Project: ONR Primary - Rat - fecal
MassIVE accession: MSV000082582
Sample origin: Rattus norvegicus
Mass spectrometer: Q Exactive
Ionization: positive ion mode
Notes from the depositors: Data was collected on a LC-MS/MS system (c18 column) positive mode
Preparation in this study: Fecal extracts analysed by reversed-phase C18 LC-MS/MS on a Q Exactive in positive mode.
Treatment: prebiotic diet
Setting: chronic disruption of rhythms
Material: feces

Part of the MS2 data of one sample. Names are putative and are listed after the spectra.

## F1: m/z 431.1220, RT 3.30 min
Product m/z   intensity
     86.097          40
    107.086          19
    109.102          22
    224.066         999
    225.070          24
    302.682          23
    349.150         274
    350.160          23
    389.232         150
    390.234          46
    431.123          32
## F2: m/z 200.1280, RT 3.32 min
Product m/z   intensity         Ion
     55.055          75     C4H7+
     74.097          85   C4H12N+
     83.086         228    C6H11+
    100.076          22
    126.091         999  C7H12NO+
    127.095          34
    168.102          22
    200.128         385 C10H18NO3+ precursor
## F3: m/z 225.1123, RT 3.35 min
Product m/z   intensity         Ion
     50.048          14
     53.039          16
     58.066          22
     59.913          14
     60.013          20
     79.055          18
    107.007          18
    125.060          25
    133.101          23
    137.060         999   C8H9O2+
    138.063          31
    161.096         188  C11H13O+
    165.055          31
    169.101          27
    179.107         199 C11H15O2+
    197.096          19
    207.102         237 C12H15O3+
## F4: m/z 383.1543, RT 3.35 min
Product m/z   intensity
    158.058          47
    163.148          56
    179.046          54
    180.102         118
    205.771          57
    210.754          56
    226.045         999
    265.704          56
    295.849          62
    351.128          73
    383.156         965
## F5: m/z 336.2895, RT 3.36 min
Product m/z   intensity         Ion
     58.066          95    C3H8N+
     72.081           6
     81.070          17     C6H9+
     83.086           5
     91.054         370     C7H7+
     92.058          10
     95.085           6
    107.086           7
    109.101           6
    210.222          20  C14H28N+
    226.217          47 C14H28NO+
    228.233          62 C14H30NO+
    244.190           5
    244.227         132 C14H30NO2+
    245.231           7
    318.279           6
    336.290         999 C21H38NO2+ precursor
## F6: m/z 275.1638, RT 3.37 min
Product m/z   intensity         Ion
     95.086          59    C7H11+
     97.065         126    C6H9O+
    105.070          46     C8H9+
    107.086          35    C8H11+
    121.102          33    C9H13+
    133.101          36   C10H13+
    145.101          52   C11H13+
    147.080          58  C10H11O+
    147.117         122   C11H15+
    150.092          65
    159.118          47   C12H15+
    171.117         145   C13H15+
    211.148          61   C16H19+
    217.124          43
    229.121          43
    229.160         263  C16H21O+
    233.165          34
    275.165         999 C17H23O3+ precursor
## F7: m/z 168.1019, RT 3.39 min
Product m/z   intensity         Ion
     55.018          21
     84.960         268
     85.963          11
    102.970          41
    108.081         999   C7H10N+
    109.084          34
    120.981          13
    121.065          50    C8H9O+
    143.997          10
    150.091          60  C9H12NO+
    168.102         166 C9H14NO2+ precursor
## F8: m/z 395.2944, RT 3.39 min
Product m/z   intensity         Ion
     81.070         201     C6H9+
     93.070         105     C7H9+
     95.086         108    C7H11+
    107.086         156    C8H11+
    109.101         245    C8H13+
    121.101         106    C9H13+
    145.101         129   C11H13+
    157.101         115   C12H13+
    159.116          64   C12H15+
    171.117          65   C13H15+
    183.117          63   C14H15+
    209.133         102   C16H17+
    223.148         131   C17H19+
    249.163          63   C19H21+
    251.179         178   C19H23+
    269.190         185  C19H25O+
    377.285         536  C27H37O+
    395.295         999 C27H39O2+ precursor
## F9: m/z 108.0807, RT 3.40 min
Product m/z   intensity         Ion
     51.082           7
     53.039          11     C4H5+
     65.039           8     C5H5+
     67.055         166     C5H7+
     79.054          99     C6H7+
     80.050          12    C5H6N+
     80.057          11
     81.070          64     C6H9+
     86.007          22
     91.054          64     C7H7+
     91.912          13
     93.057          98   C6H7N+•
    105.070          17
    108.081         999 C7H10N+ precursor
## F10: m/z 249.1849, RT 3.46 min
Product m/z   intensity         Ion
     81.071         277     C6H9+
     93.070         337     C7H9+
     95.085         443    C7H11+
    107.086         700    C8H11+
    109.102         331    C8H13+
    119.086         237    C9H11+
    121.101         505    C9H13+
    133.102         280   C10H13+
    135.082          73
    135.117         488   C10H15+
    147.117         116   C11H15+
    149.133          80   C11H17+
    151.112          88  C10H15O+
    189.165         325   C14H21+
    213.165         212   C16H21+
    231.102          77
    231.176         280
    249.185         999 C16H25O2+ precursor
## F11: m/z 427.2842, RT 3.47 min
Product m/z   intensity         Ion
     81.070         110     C6H9+
     93.070         106     C7H9+
     95.086         266    C7H11+
    109.102         113    C8H13+
    113.096         143   C7H13O+
    131.086         113   C10H11+
    133.102         260   C10H13+
    157.102         153   C12H13+
    159.117         145   C12H15+
    185.133         135   C14H17+
    197.133         139   C15H17+
    251.178         163
    301.183          93
    363.271         292
    381.280         126 C26H37O2+
    409.273         696 C27H37O3+
    410.277         116
    427.282         999 C27H39O4+ precursor
## F12: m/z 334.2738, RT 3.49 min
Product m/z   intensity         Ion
     58.066         144    C3H8N+
     91.054         508     C7H7+
     95.085          23    C7H11+
    107.086          32    C8H11+
    109.101          27    C8H13+
    125.096          23   C8H13O+
    130.065         131    C9H8N+
    150.092          42  C9H12NO+
    163.113          28  C11H15O+
    192.102         239 C11H14NO2+
    198.179          22
    210.113         494
    226.217          48 C14H28NO+
    242.211         199 C14H28NO2+
    244.096          31
    270.193          26
    332.279          21
    334.274         999 C21H36NO2+ precursor

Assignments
F1 (431.1220): No confident match or formula.
F2 (200.1280): Ion formula C10H18NO3+; adduct and structure open.
F3 (225.1123): C12H17O4+; most likely C12H16O4 as [M+H]+. No structure assigned.
F4 (383.1543): Unknown.
F5 (336.2895): C21H38NO2+; most likely C21H38NO2 as [M]+. No structure assigned. Class: Benzene and substituted derivatives.
Candidates for C21H38NO2 [M]+, with the chance of each: C[N+](C)(CCCCCCCCCCC(O)CO)Cc1ccccc1 (in silico) 0.18; something else 0.82
F6 (275.1638): Ion formula C17H23O3+; adduct and structure open.
F7 (168.1019): C9H14NO2+; most likely C9H13NO2 as [M+H]+. No structure assigned.
F8 (395.2944): Ion formula C27H39O2+; adduct and structure open. Class: Steroids and steroid derivatives.
F9 (108.0807): Ion formula C7H10N+; adduct and structure open.
F10 (249.1849): Ion formula C16H25O2+; adduct and structure open.
F11 (427.2842): Ion formula C27H39O4+; adduct and structure open.
F12 (334.2738): C21H36NO2+; most likely C21H36NO2 as [M]+. No structure assigned.
Candidates for C21H36NO2 [M]+, with the chance of each: C[N+](C)(CCCCCCCCCCCC(=O)O)Cc1ccccc1 (in silico) 0.22; something else 0.78
